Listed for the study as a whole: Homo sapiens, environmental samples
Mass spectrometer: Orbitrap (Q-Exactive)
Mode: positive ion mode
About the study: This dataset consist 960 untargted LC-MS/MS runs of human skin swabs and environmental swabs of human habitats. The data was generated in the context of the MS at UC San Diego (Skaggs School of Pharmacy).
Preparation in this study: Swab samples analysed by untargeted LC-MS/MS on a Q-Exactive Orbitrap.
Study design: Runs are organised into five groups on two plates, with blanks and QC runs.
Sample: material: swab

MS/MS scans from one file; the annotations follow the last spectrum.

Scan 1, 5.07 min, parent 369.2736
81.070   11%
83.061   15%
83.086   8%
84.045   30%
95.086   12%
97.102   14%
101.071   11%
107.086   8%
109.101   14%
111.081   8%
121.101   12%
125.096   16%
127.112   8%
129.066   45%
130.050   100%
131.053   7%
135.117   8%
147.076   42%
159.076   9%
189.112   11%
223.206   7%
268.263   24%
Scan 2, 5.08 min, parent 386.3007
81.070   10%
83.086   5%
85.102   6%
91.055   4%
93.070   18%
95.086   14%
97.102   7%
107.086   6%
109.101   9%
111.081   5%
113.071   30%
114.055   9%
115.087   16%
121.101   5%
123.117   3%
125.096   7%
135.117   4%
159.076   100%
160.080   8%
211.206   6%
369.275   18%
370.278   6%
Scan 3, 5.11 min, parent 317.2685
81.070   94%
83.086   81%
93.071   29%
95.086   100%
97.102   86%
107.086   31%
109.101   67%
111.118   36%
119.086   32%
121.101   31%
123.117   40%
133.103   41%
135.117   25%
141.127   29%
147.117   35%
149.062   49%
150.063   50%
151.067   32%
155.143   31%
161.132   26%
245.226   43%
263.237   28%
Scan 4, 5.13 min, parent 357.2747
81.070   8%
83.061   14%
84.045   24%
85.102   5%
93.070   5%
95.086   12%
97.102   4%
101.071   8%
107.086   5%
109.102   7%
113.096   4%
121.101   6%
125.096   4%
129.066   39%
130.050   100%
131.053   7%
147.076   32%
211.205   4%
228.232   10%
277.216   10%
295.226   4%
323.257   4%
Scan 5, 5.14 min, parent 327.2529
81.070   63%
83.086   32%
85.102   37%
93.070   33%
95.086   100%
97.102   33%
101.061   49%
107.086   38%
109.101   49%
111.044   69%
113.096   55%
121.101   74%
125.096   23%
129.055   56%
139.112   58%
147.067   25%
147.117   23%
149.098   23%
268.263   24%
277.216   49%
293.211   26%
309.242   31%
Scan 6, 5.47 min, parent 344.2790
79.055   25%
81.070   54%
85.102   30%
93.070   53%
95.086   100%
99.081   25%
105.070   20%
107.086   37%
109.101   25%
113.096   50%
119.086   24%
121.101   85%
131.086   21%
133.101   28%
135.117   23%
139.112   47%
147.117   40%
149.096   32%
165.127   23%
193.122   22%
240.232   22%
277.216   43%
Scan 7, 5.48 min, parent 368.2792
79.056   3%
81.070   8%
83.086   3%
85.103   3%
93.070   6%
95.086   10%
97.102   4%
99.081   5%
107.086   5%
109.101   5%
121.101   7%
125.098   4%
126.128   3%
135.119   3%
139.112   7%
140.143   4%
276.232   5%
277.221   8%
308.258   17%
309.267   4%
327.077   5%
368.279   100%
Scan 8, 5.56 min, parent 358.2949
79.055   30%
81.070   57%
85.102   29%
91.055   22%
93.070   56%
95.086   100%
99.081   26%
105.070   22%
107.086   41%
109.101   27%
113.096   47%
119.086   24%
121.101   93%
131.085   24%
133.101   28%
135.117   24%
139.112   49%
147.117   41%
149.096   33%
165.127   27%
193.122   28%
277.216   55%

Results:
1 (369.2736): Composition C20H37N2O4+; not identified further. Likely class: Carboxylic acids and derivatives.
Annotated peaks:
- 268.263 C17H34NO+
- 223.206 C15H27O+
- 189.112 C9H17O4+
- 159.076 C6H11N2O3+
- 147.076 C5H11N2O3+
- 135.117 C10H15+
- 130.050 C5H8NO3+
- 129.066 C5H9N2O2+
- 127.112 C8H15O+
- 125.096 C8H13O+
- 121.101 C9H13+
- 111.081 C7H11O+
- 109.101 C8H13+
- 107.086 C8H11+
- 101.071 C4H9N2O+
- 97.102 C7H13+
- 95.086 C7H11+
- 84.045 C4H6NO+
- 83.086 C6H11+
- 83.061 C4H7N2+
- 81.070 C6H9+
2 (386.3007): Likely formula C20H39N3O4 ([M+H]+, ion C20H40N3O4+). Estimated probability 0.85.
Structure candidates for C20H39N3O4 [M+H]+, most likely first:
- 0.12 Citrulline-C14:0, CCCCCCCCCCCCCC(=O)NC(CCCNC(N)=O)C(=O)O (in silico)
- 0.88 not listed
Annotated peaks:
- 369.275 C20H37N2O4+
- 211.206 C14H27O+
- 159.076 C6H11N2O3+
- 125.096 C8H13O+
- 121.101 C9H13+
- 115.087 C5H11N2O+
- 114.055 C5H8NO2+
- 113.071 C5H9N2O+
- 111.081 C7H11O+
- 109.101 C8H13+
- 107.086 C8H11+
- 97.102 C7H13+
- 95.086 C7H11+
- 93.070 C7H9+
- 85.102 C6H13+
- 83.086 C6H11+
- 81.070 C6H9+
3 (317.2685): Likely formula C18H36O4 ([M+H]+, ion C18H37O4+). Estimated probability 0.96.
Annotated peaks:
- 263.237 C18H31O+
- 245.226 C18H29+
- 161.132 C12H17+
- 155.143 C10H19O+
- 147.117 C11H15+
- 141.127 C9H17O+
- 135.117 C10H15+
- 123.117 C9H15+
- 121.101 C9H13+
- 119.086 C9H11+
- 109.101 C8H13+
- 107.086 C8H11+
- 97.102 C7H13+
- 95.086 C7H11+
- 83.086 C6H11+
- 81.070 C6H9+
4 (357.2747): [M+H]+ of Gln-C14:0 (C19H36N2O4); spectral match. CCCCCCCCCCCCCC(=O)NC(CCC(N)=O)C(=O)O Chain isomers are possible.
Annotated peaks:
- 228.232 C14H30NO+
- 211.205 C14H27O+
- 147.076 C5H11N2O3+
- 130.050 C5H8NO3+
- 129.066 C5H9N2O2+
- 125.096 C8H13O+
- 121.101 C9H13+
- 109.102 C8H13+
- 107.086 C8H11+
- 101.071 C4H9N2O+
- 97.102 C7H13+
- 95.086 C7H11+
- 93.070 C7H9+
- 85.102 C6H13+
- 84.045 C4H6NO+
- 83.061 C4H7N2+
- 81.070 C6H9+
5 (327.2529): Likely formula C19H34O4 ([M+H]+, ion C19H35O4+). Estimated probability 0.84.
Annotated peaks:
- 309.242 C19H33O3+
- 293.211 C18H29O3+
- 277.216 C18H29O2+
- 147.117 C11H15+
- 139.112 C9H15O+
- 129.055 C6H9O3+
- 125.096 C8H13O+
- 121.101 C9H13+
- 113.096 C7H13O+
- 111.044 C6H7O2+
- 109.101 C8H13+
- 107.086 C8H11+
- 97.102 C7H13+
- 95.086 C7H11+
- 93.070 C7H9+
- 85.102 C6H13+
- 83.086 C6H11+
- 81.070 C6H9+
6 (344.2790): Composition C19H38NO4+; not identified further.
Annotated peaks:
- 277.216 C18H29O2+
- 240.232 C15H30NO+
- 165.127 C11H17O+
- 149.096 C10H13O+
- 147.117 C11H15+
- 139.112 C9H15O+
- 135.117 C10H15+
- 133.101 C10H13+
- 131.086 C10H11+
- 121.101 C9H13+
- 119.086 C9H11+
- 113.096 C7H13O+
- 109.101 C8H13+
- 107.086 C8H11+
- 105.070 C8H9+
- 99.081 C6H11O+
- 95.086 C7H11+
- 93.070 C7H9+
- 85.102 C6H13+
- 81.070 C6H9+
- 79.055 C6H7+
7 (368.2792): Composition C21H38NO4+; not identified further. Estimated probability 0.97.
Annotated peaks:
- 368.279 C21H38NO4+ (precursor)
- 308.258 C19H34NO2+
- 276.232 C18H30NO+
- 140.143 C9H18N+
- 139.112 C9H15O+
- 126.128 C8H16N+
- 121.101 C9H13+
- 109.101 C8H13+
- 107.086 C8H11+
- 99.081 C6H11O+
- 97.102 C7H13+
- 95.086 C7H11+
- 93.070 C7H9+
- 83.086 C6H11+
- 81.070 C6H9+
8 (358.2949): Composition C20H40NO4+; not identified further.
Annotated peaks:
- 277.216 C18H29O2+
- 193.122 C12H17O2+
- 165.127 C11H17O+
- 149.096 C10H13O+
- 147.117 C11H15+
- 139.112 C9H15O+
- 135.117 C10H15+
- 133.101 C10H13+
- 131.085 C10H11+
- 121.101 C9H13+
- 119.086 C9H11+
- 113.096 C7H13O+
- 109.101 C8H13+
- 107.086 C8H11+
- 105.070 C8H9+
- 99.081 C6H11O+
- 95.086 C7H11+
- 93.070 C7H9+
- 91.055 C7H7+
- 85.102 C6H13+
- 81.070 C6H9+
- 79.055 C6H7+
